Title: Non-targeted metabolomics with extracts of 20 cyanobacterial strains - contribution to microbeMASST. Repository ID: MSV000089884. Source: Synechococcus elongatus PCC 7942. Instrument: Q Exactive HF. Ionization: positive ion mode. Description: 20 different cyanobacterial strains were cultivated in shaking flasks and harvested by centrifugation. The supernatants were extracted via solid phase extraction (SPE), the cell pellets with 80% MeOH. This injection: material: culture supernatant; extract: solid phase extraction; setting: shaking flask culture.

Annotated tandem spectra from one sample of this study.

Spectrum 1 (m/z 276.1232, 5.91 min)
67.0547: 3 = C5H7+; 83.0496: 14 = C5H7O+; 88.0549: 3; 94.0653: 3 = C6H8N+; 111.0442: 9 = C6H7O2+; 122.0602: 13 = C7H8NO+; 124.1523: 3; 136.0617: 4 = C4H10NO4+; 138.0912: 3 = C8H12NO+; 139.0390: 38 = C7H7O3+; 164.0706: 42 = C9H10NO2+; 190.0861: 36 = C11H12NO2+ (loss of C4H6O2); 202.1221: 8; 218.1176: 35 = C13H16NO2+ (loss of C2H2O2); 230.1179: 43 = C14H16NO2+ (loss of CH2O2); 245.1041: 5; 246.1101: 15; 248.1275: 8; 258.1122: 8 = C15H16NO3+ (loss of H2O); 276.1227: 100 = C15H18NO4+ (precursor)
Composition C15H18NO4+; not identified further. (p = 0.98)

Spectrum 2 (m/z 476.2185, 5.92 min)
120.0810: 81 = C8H10N+; 136.0758: 100 = C8H10NO+; 283.1439: 24 = C17H19N2O2+
Likely formula C27H29N3O5 ([M+H]+, ion C27H30N3O5+). (p = 0.96).
Ranked candidates for C27H29N3O5 [M+H]+: Phe-Tyr-Phe, NC(Cc1ccccc1)C(=O)NC(Cc1ccc(O)cc1)C(=O)NC(Cc1ccccc1)C(=O)O, p=0.49; Tyr-Phe-Phe, NC(Cc1ccc(O)cc1)C(=O)NC(Cc1ccccc1)C(=O)NC(Cc1ccccc1)C(=O)O, p=0.13; Phe-Phe-Tyr, NC(Cc1ccccc1)C(=O)NC(Cc1ccccc1)C(=O)NC(Cc1ccc(O)cc1)C(=O)O, p=0.11; none of these, p=0.27

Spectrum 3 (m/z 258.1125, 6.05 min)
120.0447: 3 = C7H6NO+; 134.0599: 2 = C8H8NO+; 160.0756: 3 = C10H10NO+ (loss of C5H6O2); 162.0551: 28 = C9H8NO2+ (loss of C6H8O); 174.0916: 3 = C11H12NO+ (loss of C4H4O2); 182.8139: 2; 187.0967: 2; 188.0702: 6 = C11H10NO2+ (loss of C4H6O); 202.0857: 9; 202.1230: 15 = C13H16NO+ (loss of C2O2); 230.1172: 38 = C14H16NO2+ (loss of CO); 230.1401: 5; 258.1116: 100 = C15H16NO3+ (precursor)
Composition C15H16NO3+; not identified further. (p = 1.00)
